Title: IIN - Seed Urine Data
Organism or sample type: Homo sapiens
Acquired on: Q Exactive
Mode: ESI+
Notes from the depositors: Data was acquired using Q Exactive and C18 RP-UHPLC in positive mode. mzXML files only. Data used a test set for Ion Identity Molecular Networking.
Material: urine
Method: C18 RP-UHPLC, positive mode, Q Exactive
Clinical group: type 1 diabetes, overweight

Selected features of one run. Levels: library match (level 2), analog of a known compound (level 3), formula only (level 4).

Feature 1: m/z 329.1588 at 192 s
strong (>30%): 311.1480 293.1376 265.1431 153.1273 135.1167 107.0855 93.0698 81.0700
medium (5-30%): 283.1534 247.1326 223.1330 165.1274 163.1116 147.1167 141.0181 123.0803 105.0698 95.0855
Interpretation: Composition C16H25O7+; not identified further.
Assigned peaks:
  81.0700: C6H9+
  93.0698: C7H9+
  95.0855: C7H11+
  105.0698: C8H9+
  107.0855: C8H11+
  123.0803: C8H11O+
  135.1167: C10H15+
  141.0181: C6H5O4+
  147.1167: C11H15+
  153.1273: C10H17O+
  163.1116: C11H15O+
  165.1274: C11H17O+
  223.1330: C13H19O3+
  247.1326: C15H19O3+ (CH6O4 lost)
  265.1431: C15H21O4+ (CH2O2 + H2O lost)
  283.1534: C15H23O5+ (CH2O2 lost)
  293.1376: C16H21O5+ (2 H2O lost)
  311.1480: C16H23O6+ (H2O lost)

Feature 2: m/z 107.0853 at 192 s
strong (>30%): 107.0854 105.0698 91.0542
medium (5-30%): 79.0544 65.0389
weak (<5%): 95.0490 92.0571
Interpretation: Composition C8H11+; not identified further.
Assigned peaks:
  65.0389: C5H5+ (C3H6 lost)
  79.0544: C6H7+ (C2H4 lost)
  91.0542: C7H7+ (CH4 lost)
  107.0854: C8H11+ (precursor)

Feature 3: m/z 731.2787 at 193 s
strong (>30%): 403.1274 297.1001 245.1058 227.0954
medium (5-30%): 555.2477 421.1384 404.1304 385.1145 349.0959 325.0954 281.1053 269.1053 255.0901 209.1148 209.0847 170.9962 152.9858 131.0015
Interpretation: No annotation.

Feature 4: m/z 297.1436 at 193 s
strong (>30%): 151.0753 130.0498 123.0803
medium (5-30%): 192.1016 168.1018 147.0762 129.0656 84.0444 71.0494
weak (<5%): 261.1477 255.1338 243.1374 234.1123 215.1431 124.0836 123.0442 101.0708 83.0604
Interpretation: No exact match. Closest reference: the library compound, NC(=O)CCC(NC(=O)CCc1ccccc1)C(=O)O ([M+H]+ 279.1339), shifted by +18.0106 (+H2O). That gives C14H21N2O5+. Reads as water added: a hydrated form, or a less dehydrated ion of the same compound. The formula is firmer than the structure.
Assigned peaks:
  83.0604: C4H7N2+
  84.0444: C4H6NO+
  101.0708: C4H9N2O+
  123.0803: C8H11O+
  129.0656: C5H9N2O2+
  130.0498: C5H8NO3+
  147.0762: C5H11N2O3+
  151.0753: C9H11O2+
  168.1018: C9H14NO2+

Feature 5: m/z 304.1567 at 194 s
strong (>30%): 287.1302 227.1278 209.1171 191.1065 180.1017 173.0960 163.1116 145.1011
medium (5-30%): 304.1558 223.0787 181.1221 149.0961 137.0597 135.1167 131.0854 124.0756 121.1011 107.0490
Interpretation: Formula only (level 4): ion C14H26NO4S+; adduct uncertain.
Assigned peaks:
  107.0490: C7H7O+
  121.1011: C9H13+
  131.0854: C10H11+
  135.1167: C10H15+
  137.0597: C8H9O2+
  145.1011: C11H13+
  149.0961: C10H13O+
  163.1116: C11H15O+
  173.0960: C12H13O+
  180.1017: C10H14NO2+
  181.1221: C11H17O2+
  191.1065: C12H15O2+
  209.1171: C12H17O3+ (C2H9NOS lost)
  223.0787: C12H15O2S+ (C2H11NO2 lost)
  227.1278: C12H19O4+ (C2H7NS lost)
  287.1302: C14H23O4S+ (NH3 lost)
  304.1558: C14H26NO4S+ (precursor)

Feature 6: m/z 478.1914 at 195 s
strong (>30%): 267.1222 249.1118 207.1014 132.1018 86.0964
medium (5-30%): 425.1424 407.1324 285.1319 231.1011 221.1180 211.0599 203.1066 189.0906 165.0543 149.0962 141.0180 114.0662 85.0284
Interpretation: Composition C20H32NO12+; not identified further.
Assigned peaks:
  85.0284: C4H5O2+
  141.0180: C6H5O4+
  149.0962: C10H13O+
  165.0543: C9H9O3+
  189.0906: C12H13O2+
  203.1066: C13H15O2+
  207.1014: C12H15O3+
  211.0599: C10H11O5+
  221.1180: C13H17O3+
  231.1011: C14H15O3+
  249.1118: C14H17O4+
  267.1222: C14H19O5+
  285.1319: C14H21O6+
  407.1324: C20H23O9+ (H9NO3 lost)
  425.1424: C20H25O10+ (2 H2O + NH3 lost)

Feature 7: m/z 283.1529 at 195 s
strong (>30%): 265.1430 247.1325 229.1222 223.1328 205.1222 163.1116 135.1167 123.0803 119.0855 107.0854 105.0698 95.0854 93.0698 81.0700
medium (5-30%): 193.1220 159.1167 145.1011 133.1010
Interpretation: Likely formula C15H22O5 ([M+H]+, ion C15H23O5+).
Structure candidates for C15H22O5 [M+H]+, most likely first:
  CCC1C(=O)OC2OC3(C)CCC4CCCC1C42OO3 0.16
  artemisinin, CC1CCC2C(C)C(=O)OC3OC4(C)CCC1C32OO4 0.13
  CC1CCC2CC(=O)OC3(C)OC4(C)CCC1C23OO4 0.04
  CC1C(=O)OC2OC3(C)CCC4(C)CCCC1C24OO3 0.04
  CC1CCC2C(C=O)COC3OC4(C)CCC1C32OO4 0.03
  none of these 0.60
Assigned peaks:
  81.0700: C6H9+
  93.0698: C7H9+
  95.0854: C7H11+
  105.0698: C8H9+
  107.0854: C8H11+
  119.0855: C9H11+
  123.0803: C8H11O+
  133.1010: C10H13+
  135.1167: C10H15+
  145.1011: C11H13+
  159.1167: C12H15+
  163.1116: C11H15O+
  193.1220: C12H17O2+ (C3H6O3 lost)
  205.1222: C13H17O2+ (C2H6O3 lost)
  223.1328: C13H19O3+ (C2H4O2 lost)
  229.1222: C15H17O2+ (3 H2O lost)
  247.1325: C15H19O3+ (2 H2O lost)
  265.1430: C15H21O4+ (H2O lost)

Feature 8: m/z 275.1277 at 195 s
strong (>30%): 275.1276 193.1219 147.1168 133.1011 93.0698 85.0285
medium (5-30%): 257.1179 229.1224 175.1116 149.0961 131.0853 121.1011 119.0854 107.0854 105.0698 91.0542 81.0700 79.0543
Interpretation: Composition C16H19O4+; not identified further.
Assigned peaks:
  79.0543: C6H7+
  81.0700: C6H9+
  85.0285: C4H5O2+
  91.0542: C7H7+
  93.0698: C7H9+
  105.0698: C8H9+
  107.0854: C8H11+
  119.0854: C9H11+
  121.1011: C9H13+
  131.0853: C10H11+
  133.1011: C10H13+
  147.1168: C11H15+
  149.0961: C10H13O+
  175.1116: C12H15O+
  193.1219: C12H17O2+ (C4H2O2 lost)
  229.1224: C15H17O2+ (CH2O2 lost)
  257.1179: C16H17O3+ (H2O lost)
  275.1276: C16H19O4+ (precursor)

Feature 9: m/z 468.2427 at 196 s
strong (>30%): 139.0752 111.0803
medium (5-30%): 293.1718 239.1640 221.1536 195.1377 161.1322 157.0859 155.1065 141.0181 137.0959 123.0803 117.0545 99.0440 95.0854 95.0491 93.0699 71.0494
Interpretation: Likely formula C20H34O11 ([M+NH4]+, ion C20H38NO11+).
Assigned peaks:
  71.0494: C4H7O+
  93.0699: C7H9+
  95.0491: C6H7O+
  95.0854: C7H11+
  99.0440: C5H7O2+
  111.0803: C7H11O+
  117.0545: C5H9O3+
  123.0803: C8H11O+
  137.0959: C9H13O+
  139.0752: C8H11O2+
  141.0181: C6H5O4+
  155.1065: C9H15O2+
  157.0859: C8H13O3+
  161.1322: C12H17+
  195.1377: C12H19O2+
  221.1536: C14H21O2+
  239.1640: C14H23O3+

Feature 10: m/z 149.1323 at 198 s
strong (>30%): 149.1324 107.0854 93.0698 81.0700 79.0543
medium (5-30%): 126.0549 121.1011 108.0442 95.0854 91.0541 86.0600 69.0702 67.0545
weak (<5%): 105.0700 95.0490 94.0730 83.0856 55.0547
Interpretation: Composition C11H17+; not identified further.
Assigned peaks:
  55.0547: C4H7+ (C7H10 lost)
  67.0545: C5H7+ (C6H10 lost)
  69.0702: C5H9+ (C6H8 lost)
  79.0543: C6H7+ (C5H10 lost)
  81.0700: C6H9+ (C5H8 lost)
  83.0856: C6H11+ (C5H6 lost)
  91.0541: C7H7+ (C4H10 lost)
  93.0698: C7H9+ (C4H8 lost)
  95.0854: C7H11+ (C4H6 lost)
  105.0700: C8H9+ (C3H8 lost)
  107.0854: C8H11+ (C3H6 lost)
  121.1011: C9H13+ (C2H4 lost)
  149.1324: C11H17+ (precursor)

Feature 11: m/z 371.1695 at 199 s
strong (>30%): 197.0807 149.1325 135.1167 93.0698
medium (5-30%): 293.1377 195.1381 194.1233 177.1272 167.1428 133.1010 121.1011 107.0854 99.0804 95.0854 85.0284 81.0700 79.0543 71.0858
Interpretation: Composition C18H27O8+; not identified further. This ion alone may not settle the call.
Assigned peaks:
  71.0858: C5H11+
  79.0543: C6H7+
  81.0700: C6H9+
  85.0284: C4H5O2+
  93.0698: C7H9+
  95.0854: C7H11+
  99.0804: C6H11O+
  107.0854: C8H11+
  121.1011: C9H13+
  133.1010: C10H13+
  135.1167: C10H15+
  149.1325: C11H17+
  167.1428: C11H19O+
  177.1272: C12H17O+
  195.1381: C12H19O2+
  197.0807: C10H13O4+
  293.1377: C16H21O5+ (C2H6O3 lost)

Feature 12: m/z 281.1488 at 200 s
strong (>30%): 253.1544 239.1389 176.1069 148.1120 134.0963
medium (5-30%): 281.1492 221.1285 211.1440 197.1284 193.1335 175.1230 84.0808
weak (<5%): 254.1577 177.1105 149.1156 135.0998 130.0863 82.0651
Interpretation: Likely formula C14H20N2O4 ([M+H]+, ion C14H21N2O4+). Likely class: Carboxylic acids and derivatives.
Structure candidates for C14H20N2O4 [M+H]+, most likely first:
  CC(=O)NC(CCCCn1c(C)ccc1C=O)C(=O)O (in silico) 0.14
  CC(=O)NC1C=CC(CCC(NC(C)=O)C(=O)O)C=C1 0.09
  CC(=O)NC(CCCCn1cccc1C(C)=O)C(=O)O (in silico) 0.04
  none of these 0.73
Assigned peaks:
  84.0808: C5H10N+
  130.0863: C6H12NO2+
  134.0963: C9H12N+
  148.1120: C10H14N+
  175.1230: C11H15N2+
  176.1069: C11H14NO+
  193.1335: C11H17N2O+ (C3H4O3 lost)
  197.1284: C10H17N2O2+ (C4H4O2 lost)
  211.1440: C11H19N2O2+ (C3H2O2 lost)
  221.1285: C12H17N2O2+ (C2H4O2 lost)
  239.1389: C12H19N2O3+ (C2H2O lost)
  253.1544: C13H21N2O3+ (CO lost)
  281.1492: C14H21N2O4+ (precursor)

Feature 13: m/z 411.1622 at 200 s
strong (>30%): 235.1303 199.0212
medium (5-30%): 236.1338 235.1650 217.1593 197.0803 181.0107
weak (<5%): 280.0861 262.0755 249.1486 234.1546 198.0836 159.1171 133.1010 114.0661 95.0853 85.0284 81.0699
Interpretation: Likely formula C18H28O9 ([M+Na]+, ion C18H28NaO9+).
Assigned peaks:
  95.0853: C7H11+
  133.1010: C10H13+
  181.0107: C6H6NaO5+
  197.0803: C10H13O4+
  199.0212: C6H8NaO6+
  217.1593: C15H21O+
  235.1303: C12H20NaO3+

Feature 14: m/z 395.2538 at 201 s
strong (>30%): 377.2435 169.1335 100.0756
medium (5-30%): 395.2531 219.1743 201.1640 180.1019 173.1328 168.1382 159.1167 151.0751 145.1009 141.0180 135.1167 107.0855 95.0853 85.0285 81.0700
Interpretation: Ion formula probably C21H35N2O5+.
Assigned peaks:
  81.0700: C6H9+
  85.0285: C4H5O2+
  95.0853: C7H11+
  100.0756: C5H10NO+
  107.0855: C8H11+
  135.1167: C10H15+
  141.0180: C6H5O4+
  145.1009: C11H13+
  151.0751: C9H11O2+
  159.1167: C12H15+
  168.1382: C10H18NO+
  169.1335: C9H17N2O+
  173.1328: C13H17+
  180.1019: C10H14NO2+
  201.1640: C15H21+
  219.1743: C15H23O+
  377.2435: C21H33N2O4+ (H2O lost)
  395.2531: C21H35N2O5+ (precursor)

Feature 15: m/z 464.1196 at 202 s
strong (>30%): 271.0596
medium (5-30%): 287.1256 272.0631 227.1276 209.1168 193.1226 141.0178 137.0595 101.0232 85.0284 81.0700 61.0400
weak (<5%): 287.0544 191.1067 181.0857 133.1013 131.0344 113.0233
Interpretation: Likely formula C21H18O11 ([M+NH4]+, ion C21H22NO11+).
Assigned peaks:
  81.0700: C6H9+
  85.0284: C4H5O2+
  101.0232: C4H5O3+
  113.0233: C5H5O3+
  131.0344: C5H7O4+
  133.1013: C10H13+
  137.0595: C8H9O2+
  141.0178: C6H5O4+
  181.0857: C10H13O3+
  191.1067: C12H15O2+
  193.1226: C12H17O2+
  209.1168: C12H17O3+
  271.0596: C15H11O5+
  287.0544: C15H11O6+

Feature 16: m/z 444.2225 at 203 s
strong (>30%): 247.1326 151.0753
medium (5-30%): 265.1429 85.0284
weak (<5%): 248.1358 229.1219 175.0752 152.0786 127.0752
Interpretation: Likely formula C21H30O9 ([M+NH4]+, ion C21H34NO9+).
Structure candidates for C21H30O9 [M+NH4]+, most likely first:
  gamma-CEHC Glc, Cc1c(OC2OC(CO)C(O)C(O)C2O)cc2c(c1C)OC(C)(CCC(=O)O)CC2 0.37
  none of these 0.63
Assigned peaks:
  85.0284: C4H5O2+
  151.0753: C9H11O2+
  247.1326: C15H19O3+
  265.1429: C15H21O4+

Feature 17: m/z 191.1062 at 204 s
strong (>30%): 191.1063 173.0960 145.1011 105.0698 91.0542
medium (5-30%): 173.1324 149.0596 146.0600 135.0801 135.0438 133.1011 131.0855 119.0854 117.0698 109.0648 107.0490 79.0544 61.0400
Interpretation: Level 3: C12H14O2 | [M+H]+ | CCC=Cc1oc(O)c2c1CCC=C2 or isomer.
Assigned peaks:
  79.0544: C6H7+
  91.0542: C7H7+
  105.0698: C8H9+ (C4H6O2 lost)
  107.0490: C7H7O+ (C5H8O lost)
  117.0698: C9H9+ (C3H6O2 lost)
  119.0854: C9H11+ (C3H4O2 lost)
  131.0855: C10H11+ (C2H4O2 lost)
  135.0438: C8H7O2+ (C4H8 lost)
  145.1011: C11H13+ (CH2O2 lost)
  149.0596: C9H9O2+ (C3H6 lost)
  173.0960: C12H13O+ (H2O lost)
  191.1063: C12H15O2+ (precursor)

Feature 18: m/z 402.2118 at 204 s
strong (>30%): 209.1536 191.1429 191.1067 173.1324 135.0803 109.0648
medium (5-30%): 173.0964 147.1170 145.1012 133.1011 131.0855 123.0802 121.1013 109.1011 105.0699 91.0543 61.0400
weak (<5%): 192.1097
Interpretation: Likely formula C19H28O8 ([M+NH4]+, ion C19H32NO8+).
Assigned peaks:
  91.0543: C7H7+
  105.0699: C8H9+
  109.0648: C7H9O+
  109.1011: C8H13+
  121.1013: C9H13+
  123.0802: C8H11O+
  131.0855: C10H11+
  133.1011: C10H13+
  135.0803: C9H11O+
  145.1012: C11H13+
  147.1170: C11H15+
  173.0964: C12H13O+
  173.1324: C13H17+
  191.1067: C12H15O2+
  191.1429: C13H19O+
  209.1536: C13H21O2+

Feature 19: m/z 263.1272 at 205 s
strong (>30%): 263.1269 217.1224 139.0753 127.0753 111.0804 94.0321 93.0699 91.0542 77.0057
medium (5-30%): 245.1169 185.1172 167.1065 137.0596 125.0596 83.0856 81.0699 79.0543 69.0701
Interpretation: Composition C15H19O4+; not identified further.
Assigned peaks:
  69.0701: C5H9+
  79.0543: C6H7+
  81.0699: C6H9+
  83.0856: C6H11+
  91.0542: C7H7+
  93.0699: C7H9+
  111.0804: C7H11O+
  125.0596: C7H9O2+
  127.0753: C7H11O2+
  137.0596: C8H9O2+
  139.0753: C8H11O2+
  167.1065: C10H15O2+ (C5H4O2 lost)
  217.1224: C14H17O2+ (CH2O2 lost)
  245.1169: C15H17O3+ (H2O lost)
  263.1269: C15H19O4+ (precursor)

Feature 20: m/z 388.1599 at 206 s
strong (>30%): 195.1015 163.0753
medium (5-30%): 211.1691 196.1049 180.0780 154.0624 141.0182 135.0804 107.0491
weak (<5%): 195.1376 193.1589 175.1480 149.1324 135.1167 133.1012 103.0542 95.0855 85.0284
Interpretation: Likely formula C17H22O9 ([M+NH4]+, ion C17H26NO9+). Likely class: Organooxygen compounds.
Assigned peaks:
  107.0491: C7H7O+
  133.1012: C10H13+
  135.0804: C9H11O+
  135.1167: C10H15+
  141.0182: C6H5O4+
  154.0624: C8H10O3+•
  163.0753: C10H11O2+
  175.1480: C13H19+
  180.0780: C10H12O3+•
  195.1015: C11H15O3+
  211.1691: C13H23O2+

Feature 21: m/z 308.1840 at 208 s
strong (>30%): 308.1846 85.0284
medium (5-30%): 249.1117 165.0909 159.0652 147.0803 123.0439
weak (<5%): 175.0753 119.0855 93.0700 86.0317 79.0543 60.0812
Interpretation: Composition C17H26NO4+; not identified further.
Assigned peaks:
  85.0284: C4H5O2+
  123.0439: C7H7O2+
  147.0803: C10H11O+
  159.0652: C7H11O4+
  165.0909: C10H13O2+
  175.0753: C11H11O2+
  249.1117: C14H17O4+ (C3H9N lost)
  308.1846: C17H26NO4+ (precursor)

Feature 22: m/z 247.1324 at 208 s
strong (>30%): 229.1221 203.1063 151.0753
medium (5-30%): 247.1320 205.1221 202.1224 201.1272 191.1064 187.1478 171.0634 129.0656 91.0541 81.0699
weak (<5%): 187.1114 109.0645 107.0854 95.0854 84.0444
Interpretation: Composition C15H19O3+; not identified further.
Assigned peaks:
  81.0699: C6H9+
  91.0541: C7H7+
  95.0854: C7H11+
  109.0645: C7H9O+
  151.0753: C9H11O2+ (C6H8O lost)
  187.1114: C13H15O+ (C2H4O2 lost)
  191.1064: C12H15O2+ (C3H4O lost)
  201.1272: C14H17O+ (CH2O2 lost)
  203.1063: C13H15O2+ (C2H4O lost)
  205.1221: C13H17O2+ (C2H2O lost)
  229.1221: C15H17O2+ (H2O lost)
  247.1320: C15H19O3+ (precursor)

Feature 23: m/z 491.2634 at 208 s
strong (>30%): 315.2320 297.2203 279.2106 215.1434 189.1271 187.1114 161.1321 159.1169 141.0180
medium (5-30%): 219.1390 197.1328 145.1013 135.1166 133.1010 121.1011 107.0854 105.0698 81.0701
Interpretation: Composition C27H39O8+; not identified further.
Assigned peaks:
  81.0701: C6H9+
  105.0698: C8H9+
  107.0854: C8H11+
  121.1011: C9H13+
  133.1010: C10H13+
  135.1166: C10H15+
  141.0180: C6H5O4+
  145.1013: C11H13+
  159.1169: C12H15+
  161.1321: C12H17+
  187.1114: C13H15O+
  189.1271: C13H17O+
  197.1328: C15H17+
  215.1434: C15H19O+
  279.2106: C21H27+
  297.2203: C21H29O+
  315.2320: C21H31O2+

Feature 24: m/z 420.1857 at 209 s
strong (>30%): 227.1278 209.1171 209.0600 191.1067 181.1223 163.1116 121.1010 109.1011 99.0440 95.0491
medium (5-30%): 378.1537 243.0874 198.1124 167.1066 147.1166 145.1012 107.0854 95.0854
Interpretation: Composition C18H30NO10+; not identified further.
Assigned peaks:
  95.0491: C6H7O+
  95.0854: C7H11+
  99.0440: C5H7O2+
  107.0854: C8H11+
  109.1011: C8H13+
  121.1010: C9H13+
  145.1012: C11H13+
  147.1166: C11H15+
  163.1116: C11H15O+
  167.1066: C10H15O2+
  181.1223: C11H17O2+
  191.1067: C12H15O2+
  198.1124: C10H16NO3+
  209.0600: C14H9O2+
  209.1171: C12H17O3+
  227.1278: C12H19O4+
  243.0874: C11H15O6+
  378.1537: C16H26O10+•

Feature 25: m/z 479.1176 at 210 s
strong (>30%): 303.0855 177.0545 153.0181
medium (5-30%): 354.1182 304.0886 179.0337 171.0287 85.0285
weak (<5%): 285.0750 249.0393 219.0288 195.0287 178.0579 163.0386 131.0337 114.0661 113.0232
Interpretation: Composition C22H23O12+; not identified further. Likely class: Flavonoids.
Assigned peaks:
  85.0285: C4H5O2+
  153.0181: C7H5O4+
  171.0287: C7H7O5+
  177.0545: C10H9O3+
  179.0337: C9H7O4+
  303.0855: C16H15O6+

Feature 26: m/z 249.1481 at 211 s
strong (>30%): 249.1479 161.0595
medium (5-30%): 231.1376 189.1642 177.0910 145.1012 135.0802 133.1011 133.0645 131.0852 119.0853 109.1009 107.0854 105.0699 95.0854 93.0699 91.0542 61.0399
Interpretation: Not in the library, but it fragments like 1,7,7-Trimethyl-1,2,3,3a,5a,6,7,8-Octahydrocyclopenta[c]pentalene-4-Carboxylic Acid (CC1CCC2C(C(=O)O)=CC3CC(C)(C)CC132) offset by +13.9793 = +O -H2. Likely C15H20O3, observed as [M+H]+. The scaffold is a hypothesis.
Assigned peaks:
  91.0542: C7H7+
  93.0699: C7H9+
  95.0854: C7H11+
  105.0699: C8H9+
  107.0854: C8H11+
  109.1009: C8H13+
  119.0853: C9H11+
  131.0852: C10H11+
  133.0645: C9H9O+
  133.1011: C10H13+
  135.0802: C9H11O+
  145.1012: C11H13+
  161.0595: C10H9O2+ (C5H12O lost)
  177.0910: C11H13O2+ (C4H8O lost)
  231.1376: C15H19O2+ (H2O lost)
  249.1479: C15H21O3+ (precursor)

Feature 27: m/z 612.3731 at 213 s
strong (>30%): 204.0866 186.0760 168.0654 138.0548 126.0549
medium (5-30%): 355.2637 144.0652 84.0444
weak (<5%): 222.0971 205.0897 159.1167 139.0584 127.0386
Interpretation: Likely formula C32H53NO10 ([M+H]+, ion C32H54NO10+). Likely class: Steroids and steroid derivatives.
Structure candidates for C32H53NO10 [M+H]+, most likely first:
  CC(=O)NC1C(OC2CCC3(C)C(C2)C(O)C(O)C2C4CCC(C(C)CCC(=O)O)C4(C)CCC23)OC(CO)C(O)C1O 0.12
  CC(=O)NC1C(OC2CCC3(C)C(C2)CC(O)C2C3CC(O)C3(C)C(C(C)CCC(=O)O)CCC23)OC(CO)C(O)C1O 0.11
  CC(=O)NC1C(OC2C(O)C3C4CCC(C(C)CCC(=O)O)C4(C)CCC3C3(C)CCC(O)CC23)OC(CO)C(O)C1O (in silico) 0.06
  none of these 0.71
Assigned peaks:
  84.0444: C4H6NO+
  126.0549: C6H8NO2+
  138.0548: C7H8NO2+
  144.0652: C6H10NO3+
  168.0654: C8H10NO3+
  186.0760: C8H12NO4+
  204.0866: C8H14NO5+
  355.2637: C24H35O2+

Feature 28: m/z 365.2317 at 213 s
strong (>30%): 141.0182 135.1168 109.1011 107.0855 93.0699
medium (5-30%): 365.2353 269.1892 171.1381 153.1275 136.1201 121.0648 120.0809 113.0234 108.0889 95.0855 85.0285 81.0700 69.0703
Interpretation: Composition C21H33O5+; not identified further.
Assigned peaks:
  69.0703: C5H9+
  81.0700: C6H9+
  85.0285: C4H5O2+
  93.0699: C7H9+
  95.0855: C7H11+
  107.0855: C8H11+
  109.1011: C8H13+
  113.0234: C5H5O3+
  121.0648: C8H9O+
  135.1168: C10H15+
  141.0182: C6H5O4+
  153.1275: C10H17O+
  171.1381: C10H19O2+
  269.1892: C19H25O+ (C2H8O4 lost)
  365.2353: C21H33O5+ (precursor)

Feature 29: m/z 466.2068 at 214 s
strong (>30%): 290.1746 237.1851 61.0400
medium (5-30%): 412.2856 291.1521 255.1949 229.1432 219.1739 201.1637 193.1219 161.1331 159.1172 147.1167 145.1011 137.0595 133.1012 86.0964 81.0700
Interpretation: Likely formula C23H31NO9 ([M+H]+, ion C23H32NO9+).
Assigned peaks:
  81.0700: C6H9+
  86.0964: C5H12N+
  133.1012: C10H13+
  137.0595: C8H9O2+
  145.1011: C11H13+
  147.1167: C11H15+
  159.1172: C12H15+
  161.1331: C12H17+
  193.1219: C12H17O2+
  201.1637: C15H21+
  219.1739: C15H23O+
  229.1432: C12H21O4+
  237.1851: C15H25O2+
  255.1949: C15H27O3+
  290.1746: C17H24NO3+
